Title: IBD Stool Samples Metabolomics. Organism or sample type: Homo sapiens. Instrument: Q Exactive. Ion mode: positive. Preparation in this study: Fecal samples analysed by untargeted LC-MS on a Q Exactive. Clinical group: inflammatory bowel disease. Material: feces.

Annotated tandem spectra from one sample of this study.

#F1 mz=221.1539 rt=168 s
{69.070, 34} [C5H9+]
{73.065, 35} [C4H9O+]
{81.070, 5} [C6H9+]
{93.070, 5} [C7H9+]
{95.086, 8} [C7H11+]
{97.065, 11} [C6H9O+]
{105.070, 6} [C8H9+]
{107.086, 7} [C8H11+]
{115.076, 56} [C6H11O2+]
{119.086, 70} [C9H11+]
{120.089, 6}
{121.102, 10} [C9H13+]
{133.102, 7} [C10H13+]
{159.117, 100} [C12H15+]
{160.120, 13}
{161.133, 32} [C12H17+]
{162.136, 5}
{175.148, 7} [C13H19+]
{203.144, 14} [C14H19O+]
{221.154, 5} [C14H21O2+ precursor]
Identity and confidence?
Composition C14H21O2+; not identified further. Estimated probability 1.00.

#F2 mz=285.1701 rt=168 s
{69.070, 17} [C5H9+]
{73.065, 19} [C4H9O+]
{81.070, 5} [C6H9+]
{93.070, 4} [C7H9+]
{95.086, 4} [C7H11+]
{97.065, 11} [C6H9O+]
{105.070, 6} [C8H9+]
{107.086, 9} [C8H11+]
{115.076, 100} [C6H11O2+]
{116.079, 7}
{119.086, 48} [C9H11+]
{120.089, 4}
{121.102, 8} [C9H13+]
{145.102, 6} [C11H13+]
{159.117, 81} [C12H15+]
{160.120, 10}
{161.133, 11} [C12H17+]
{163.112, 14} [C11H15O+]
{175.148, 6} [C13H19+]
{185.133, 6} [C14H17+]
{189.128, 8} [C13H17O+]
{203.144, 89} [C14H19O+]
{204.147, 14}
{221.154, 18} [C14H21O2+]
{231.138, 13} [C15H19O2+]
{249.149, 7} [C15H21O3+]
{267.159, 7} [C15H23O4+]
What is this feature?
Composition C15H25O5+; not identified further. Estimated probability 0.99.

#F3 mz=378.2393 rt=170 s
{69.034, 9} [C4H5O+]
{70.066, 9} [C4H8N+]
{72.081, 26} [C4H10N+]
{86.097, 100} [C5H12N+]
{87.044, 12} [C4H7O2+]
{87.100, 7}
{89.060, 35}
{99.044, 6} [C5H7O2+]
{111.044, 5} [C6H7O2+]
{120.081, 85} [C8H10N+]
{121.084, 5}
{133.086, 15}
{176.107, 10} [C11H14NO+]
{185.165, 34} [C10H21N2O+]
{213.160, 13} [C11H21N2O2+]
{221.129, 9} [C12H17N2O2+]
{230.159, 4}
{233.165, 43} [C14H21N2O+]
{234.169, 7}
{249.124, 7} [C13H17N2O3+]
{261.160, 11} [C15H21N2O2+]
{265.155, 5} [C14H21N2O3+]
{267.168, 5}
Which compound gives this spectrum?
C20H32N3O4+; most likely C20H31N3O4 as [M+H]+. No structure assigned. Estimated probability 0.96.
Possible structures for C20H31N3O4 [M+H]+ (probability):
  Ile-Phe-Val, CCC(C)C(N)C(=O)NC(Cc1ccccc1)C(=O)NC(C(=O)O)C(C)C, p=23%
  Leu-Phe-Val, CC(C)CC(N)C(=O)NC(Cc1ccccc1)C(=O)NC(C(=O)O)C(C)C, p=5%
  Leu-Val-Phe, CC(C)CC(N)C(=O)NC(C(=O)NC(Cc1ccccc1)C(=O)O)C(C)C, p=4%
  not listed, p=68%

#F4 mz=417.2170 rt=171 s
{70.065, 22} [C4H8N+]
{72.081, 9} [C4H10N+]
{86.097, 91} [C5H12N+]
{111.044, 8} [C6H7O2+]
{129.055, 10} [C6H9O3+]
{146.027, 31} [C5H8NO2S+]
{155.118, 81} [C8H15N2O+]
{156.102, 10} [C8H14NO2+]
{156.121, 7}
{183.114, 22} [C9H15N2O2+]
{187.144, 15} [C9H19N2O2+]
{188.071, 12} [C11H10NO2+]
{191.049, 12}
{199.181, 9} [C11H23N2O+]
{201.113, 9}
{205.098, 8} [C11H13N2O2+]
{213.106, 13} [C10H17N2OS+]
{215.085, 9}
{215.139, 7} [C10H19N2O3+]
{250.192, 15} [C14H24N3O+]
{259.111, 14} [C11H19N2O3S+]
{276.138, 9} [C11H22N3O3S+]
{278.187, 13} [C15H24N3O2+]
{296.197, 100} [C15H26N3O3+]
{297.200, 20}
{304.133, 29} [C12H22N3O4S+]
{328.169, 26} [C15H26N3O3S+]
{417.217, 52} [C18H33N4O5S+ precursor]
Best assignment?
Composition C18H33N4O5S+; not identified further. Estimated probability 0.99.

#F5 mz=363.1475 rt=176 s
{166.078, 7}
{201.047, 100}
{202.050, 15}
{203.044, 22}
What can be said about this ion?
No confident match or formula.

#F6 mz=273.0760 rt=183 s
{93.034, 4} [C6H5O+]
{107.049, 8} [C7H7O+]
{111.044, 44} [C6H7O2+]
{123.044, 25} [C7H7O2+]
{135.044, 29} [C8H7O2+]
{137.024, 20} [C7H5O3+]
{137.060, 4} [C8H9O2+]
{139.039, 88} [C7H7O3+]
{140.043, 7}
{163.039, 71} [C9H7O3+]
{164.042, 7}
{245.081, 6} [C14H13O4+]
{273.076, 100} [C15H13O5+ precursor]
Best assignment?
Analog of Dihydrodaidzein (O=C1c2ccc(O)cc2OCC1c1ccc(O)cc1); mass difference +15.9949, +O. Formula C15H12O5, [M+H]+. Most simply an extra oxygen (hydroxylated or oxidized form), position undetermined. The link is tentative.

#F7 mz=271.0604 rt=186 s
{91.890, 1}
{107.049, 1} [C7H7O+]
{111.044, 5}
{123.044, 3} [C7H7O2+]
{135.044, 3} [C8H7O2+]
{137.024, 4} [C7H5O3+]
{137.060, 1}
{139.039, 10} [C7H7O3+]
{163.039, 7} [C9H7O3+]
{192.911, 1}
{197.060, 1} [C13H9O2+]
{215.071, 3} [C13H11O3+]
{216.074, 1}
{225.054, 2} [C14H9O3+]
{253.049, 2}
{254.175, 1}
{271.060, 100} [C15H11O5+ precursor]
Annotation?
Composition C15H11O5+; not identified further. Estimated probability 1.00.

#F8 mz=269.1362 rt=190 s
{52.919, 1}
{52.995, 1}
{69.070, 2} [C5H9+]
{83.086, 1} [C6H11+]
{91.889, 1}
{95.086, 2} [C7H11+]
{107.086, 1} [C8H11+]
{111.044, 1} [C6H7O2+]
{113.054, 1}
{121.101, 2} [C9H13+]
{124.846, 1}
{135.081, 2} [C9H11O+]
{137.024, 1}
{149.096, 3} [C10H13O+]
{167.107, 2} [C10H15O2+]
{195.103, 1} [C11H15O3+]
{213.776, 1}
{215.071, 1}
{216.982, 1}
{226.144, 2}
{235.132, 2}
{251.126, 1} [C12H20NaO4+]
{269.136, 100} [C12H22NaO5+ precursor]
Annotation?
C12H22NaO5+; most likely C12H22O5 as [M+Na]+. No structure assigned. This ion alone may not settle the call. Estimated probability 0.93.

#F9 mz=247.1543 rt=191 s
{69.034, 5} [C4H5O+]
{69.070, 8} [C5H9+]
{81.070, 20} [C6H9+]
{91.889, 5}
{93.070, 5} [C7H9+]
{95.086, 9} [C7H11+]
{105.070, 26} [C8H9+]
{107.086, 22} [C8H11+]
{109.065, 4} [C7H9O+]
{109.101, 4} [C8H13+]
{119.086, 5} [C9H11+]
{121.102, 14} [C9H13+]
{123.117, 23} [C9H15+]
{124.087, 19}
{127.076, 8} [C7H11O2+]
{137.133, 14} [C10H17+]
{147.117, 75} [C11H15+]
{148.120, 9}
{165.128, 100} [C11H17O+]
{166.131, 15}
{175.112, 9} [C12H15O+]
{183.138, 28} [C11H19O2+]
{193.123, 9} [C12H17O2+]
{211.134, 9} [C12H19O3+]
{229.144, 28} [C12H21O4+]
{230.147, 6}
Identity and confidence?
C12H23O5+; most likely C12H22O5 as [M+H]+. No structure assigned. Estimated probability 0.94.
Possible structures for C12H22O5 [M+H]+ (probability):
  3-hydroxydodecanedioic acid, O=C(O)CCCCCCCCC(O)CC(=O)O, p=30%
  6-hydroxydodecanedioic acid, O=C(O)CCCCCC(O)CCCCC(=O)O, p=8%
  5-hydroxydodecanedioic acid, O=C(O)CCCCCCC(O)CCCC(=O)O, p=5%
  not listed, p=57%

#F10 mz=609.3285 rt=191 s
{55.078, 4}
{70.065, 15} [C4H8N+]
{86.097, 14} [C5H12N+]
{96.960, 6}
{112.083, 5}
{120.081, 9} [C8H10N+]
{133.086, 8}
{166.087, 19} [C9H12NO2+]
{180.103, 27} [C10H14NO2+]
{198.196, 6} [C11H24N3+]
{271.145, 6} [C16H19N2O2+]
{285.162, 6}
{299.140, 37} [C17H19N2O3+]
{301.154, 9}
{331.166, 16} [C18H23N2O4+]
{343.166, 37} [C19H23N2O4+]
{344.172, 16}
{359.160, 82} [C19H23N2O5+]
{360.166, 36}
{466.234, 100} [C26H32N3O5+]
{467.239, 41}
{468.249, 20} [C26H34N3O5+]
{484.245, 11} [C26H34N3O6+]
{485.251, 11}
{526.853, 8}
{591.318, 8} [C33H43N4O6+]
What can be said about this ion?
C33H45N4O7+; most likely C33H44N4O7 as [M+H]+. No structure assigned. Likely class: Tetrapyrroles and derivatives. Estimated probability 0.97.

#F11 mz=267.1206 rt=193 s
{64.086, 1}
{81.070, 2} [C6H9+]
{81.973, 1}
{91.890, 3}
{95.049, 1} [C6H7O+]
{99.044, 1} [C5H7O2+]
{107.086, 1} [C8H11+]
{121.101, 3} [C9H13+]
{128.056, 1}
{267.120, 100} [C12H20NaO5+ precursor]
Annotation?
Composition C12H20NaO5+; not identified further. This ion alone may not settle the call. Estimated probability 0.92.

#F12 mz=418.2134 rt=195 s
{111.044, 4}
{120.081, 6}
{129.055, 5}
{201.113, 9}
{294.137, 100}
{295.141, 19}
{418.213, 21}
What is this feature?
No annotation.

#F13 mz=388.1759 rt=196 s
{70.066, 4} [C4H8N+]
{86.097, 7} [C5H12N+]
{89.060, 11}
{93.070, 4} [C7H9+]
{104.071, 5} [C4H10NO2+]
{121.101, 5} [C9H13+]
{133.065, 100} [C9H9O+]
{134.068, 5}
{151.039, 6} [C8H7O3+]
{177.055, 34} [C10H9O3+]
{193.050, 5} [C10H9O4+]
{205.050, 32} [C11H9O4+]
{206.054, 5}
{208.097, 6} [C11H14NO3+]
{217.138, 4}
{238.107, 27} [C12H16NO4+]
{239.111, 5}
{250.108, 31} [C13H16NO4+]
{251.111, 4}
{283.097, 5} [C17H15O4+]
{297.112, 13} [C18H17O4+]
{325.108, 12} [C19H17O5+]
{370.165, 25} [C21H24NO5+]
{371.169, 6}
{388.176, 11} [C21H26NO6+ precursor]
What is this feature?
Best ion formula, uncertain: C21H26NO6+. Estimated probability 0.79.

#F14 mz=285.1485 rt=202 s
{107.049, 100} [C7H7O+ from *Cc1cccc(O)c1]
{108.053, 8}
{121.065, 10} [C8H9O+]
{133.065, 32} [C9H9O+]
{135.081, 4} [C9H11O+]
{147.081, 20} [C10H11O+]
{159.081, 20} [C11H11O+]
{173.096, 5} [C12H13O+]
{267.138, 8} [C18H19O2+]
Identity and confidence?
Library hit: Enterodiol; C18H22O4; [M+H-H2O]+; OCC(Cc1cccc(O)c1)C(CO)Cc1cccc(O)c1. Belongs to Lignans, neolignans and related compounds > Dibenzylbutane lignans.

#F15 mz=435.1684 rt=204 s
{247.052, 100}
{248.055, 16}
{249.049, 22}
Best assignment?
No annotation.

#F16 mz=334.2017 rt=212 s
{57.070, 25} [C4H9+]
{59.061, 21}
{67.055, 19} [C5H7+]
{69.070, 23} [C5H9+]
{74.097, 26} [C4H12N+]
{91.888, 12}
{91.891, 10}
{95.049, 27} [C6H7O+]
{95.086, 16} [C7H11+]
{112.076, 33} [C6H10NO+]
{123.044, 85} [C7H7O2+]
{149.060, 59} [C9H9O2+]
{154.123, 13} [C9H16NO+]
{163.076, 20} [C10H11O2+]
{168.139, 91} [C10H18NO+]
{173.060, 10} [C11H9O2+]
{175.076, 29} [C11H11O2+]
{183.081, 16} [C13H11O+]
{194.155, 29} [C12H20NO+]
{197.096, 10}
{201.056, 17}
{201.092, 13} [C13H13O2+]
{210.059, 10}
{210.114, 10} [C11H16NO3+]
{215.107, 31} [C14H15O2+]
{243.102, 19}
{316.191, 35} [C19H26NO3+]
{334.202, 100} [C19H28NO4+ precursor]
Best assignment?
C19H28NO4+; most likely C19H27NO4 as [M+H]+. No structure assigned. Estimated probability 0.83.
Possible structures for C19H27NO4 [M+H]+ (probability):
  CC(C)CNC(=O)C=CC=CCC(O)CCc1ccc(O)c(O)c1 (in silico), p=17%
  not listed, p=83%

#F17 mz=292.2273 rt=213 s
{80.050, 26} [C5H6N+]
{83.086, 4} [C6H11+]
{108.081, 25} [C7H10N+]
{126.092, 5} [C7H12NO+]
{150.092, 10} [C9H12NO+]
{166.086, 5} [C9H12NO2+]
{168.102, 88} [C9H14NO2+]
{169.105, 5}
{275.176, 5}
{292.227, 100} [C18H30NO2+ precursor]
What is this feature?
Composition C18H30NO2+; not identified further. Estimated probability 0.99.

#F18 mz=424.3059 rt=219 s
{81.070, 12} [C6H9+]
{95.086, 15} [C7H11+]
{107.086, 11} [C8H11+]
{109.101, 13} [C8H13+]
{133.102, 10} [C10H13+]
{145.102, 14} [C11H13+]
{147.117, 16} [C11H15+]
{148.073, 9}
{149.133, 11} [C11H17+]
{159.117, 12} [C12H15+]
{171.117, 8} [C13H15+]
{197.133, 12} [C15H17+]
{199.149, 8} [C15H19+]
{213.164, 19} [C16H21+]
{243.138, 18}
{245.154, 8}
{257.154, 8}
{307.242, 31} [C23H31+]
{317.226, 10}
{325.253, 31} [C23H33O+]
{335.237, 23} [C24H31O+]
{353.248, 100} [C24H33O2+]
{354.252, 18}
{371.258, 55} [C24H35O3+]
{372.261, 13}
{389.269, 77} [C24H37O4+]
{390.272, 15}
{407.280, 15} [C24H39O5+]
Best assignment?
Composition C24H42NO5+; not identified further. Estimated probability 1.00.

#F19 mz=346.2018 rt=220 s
{55.018, 8} [C3H3O+]
{67.055, 12} [C5H7+]
{69.070, 8} [C5H9+]
{81.070, 11} [C6H9+]
{84.081, 12} [C5H10N+]
{86.096, 7} [C5H12N+]
{93.070, 9} [C7H9+]
{95.086, 7} [C7H11+]
{102.091, 32} [C5H12NO+]
{107.086, 19} [C8H11+]
{109.101, 14} [C8H13+]
{121.102, 8} [C9H13+]
{123.044, 18} [C7H7O2+]
{133.102, 8} [C10H13+]
{149.060, 9} [C9H9O2+]
{155.107, 18} [C9H15O2+]
{163.039, 29} [C9H7O3+]
{173.118, 21} [C9H17O3+]
{183.081, 13} [C13H11O+]
{201.091, 32} [C13H13O2+]
{203.044, 10}
{203.107, 8} [C13H15O2+]
{227.107, 8} [C15H15O2+]
{245.117, 25} [C15H17O3+]
{275.201, 24} [C18H27O2+]
{293.212, 9}
{302.176, 13} [C18H24NO3+]
{346.202, 100} [C20H28NO4+ precursor]
Annotation?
Composition C20H28NO4+; not identified further. Estimated probability 0.96.

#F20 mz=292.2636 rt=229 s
{55.055, 2} [C4H7+]
{69.070, 2} [C5H9+]
{80.050, 23} [C5H6N+]
{83.086, 1} [C6H11+]
{168.102, 2}
{292.264, 100} [C19H34NO+ precursor]
What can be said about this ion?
C19H34NO+; most likely C19H34NO as [M]+. No structure assigned. Likely class: Pyridines and derivatives. Estimated probability 0.76.
Possible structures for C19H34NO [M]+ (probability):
  1-pyridin-1-ium-1-yltetradecan-2-ol, CCCCCCCCCCCCC(O)C[n+]1ccccc1, p=14%
  OCCCCCCCCCCCCCC[n+]1ccccc1 (in silico), p=3%
  CCCCCCCCCCCC(O)CC[n+]1ccccc1 (in silico), p=3%
  not listed, p=80%

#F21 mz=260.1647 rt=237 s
{69.070, 2} [C5H9+]
{84.081, 1} [C5H10N+]
{86.097, 28} [C5H12N+]
{87.100, 1}
{107.049, 4} [C7H7O+]
{112.076, 4} [C6H10NO+]
{128.107, 5} [C7H14NO+]
{133.065, 25} [C9H9O+]
{134.068, 2}
{138.092, 7} [C8H12NO+]
{147.081, 2} [C10H11O+]
{153.115, 1}
{175.076, 4} [C11H11O2+]
{260.165, 100} [C16H22NO2+ precursor]
Best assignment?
Composition C16H22NO2+; not identified further. Estimated probability 1.00.

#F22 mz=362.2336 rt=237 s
{57.070, 25} [C4H9+]
{67.055, 21} [C5H7+]
{69.070, 10} [C5H9+]
{74.097, 25} [C4H12N+]
{79.054, 10} [C6H7+]
{81.070, 16} [C6H9+]
{93.070, 10} [C7H9+]
{95.049, 29} [C6H7O+]
{95.086, 15} [C7H11+]
{107.086, 13} [C8H11+]
{112.076, 20} [C6H10NO+]
{121.101, 11} [C9H13+]
{123.044, 100} [C7H7O2+]
{149.060, 20} [C9H9O2+]
{159.081, 11} [C11H11O+]
{161.060, 11} [C10H9O2+]
{163.075, 30} [C10H11O2+]
{168.139, 62} [C10H18NO+]
{177.091, 36} [C11H13O2+]
{189.092, 12} [C12H13O2+]
{203.107, 19} [C13H15O2+]
{222.186, 13} [C14H24NO+]
{243.138, 11} [C16H19O2+]
{271.133, 10}
{291.196, 11} [C18H27O3+]
{309.206, 14} [C18H29O4+]
{344.222, 33} [C21H30NO3+]
{362.232, 85} [C21H32NO4+ precursor]
Best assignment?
Composition C21H32NO4+; not identified further. Estimated probability 0.92.
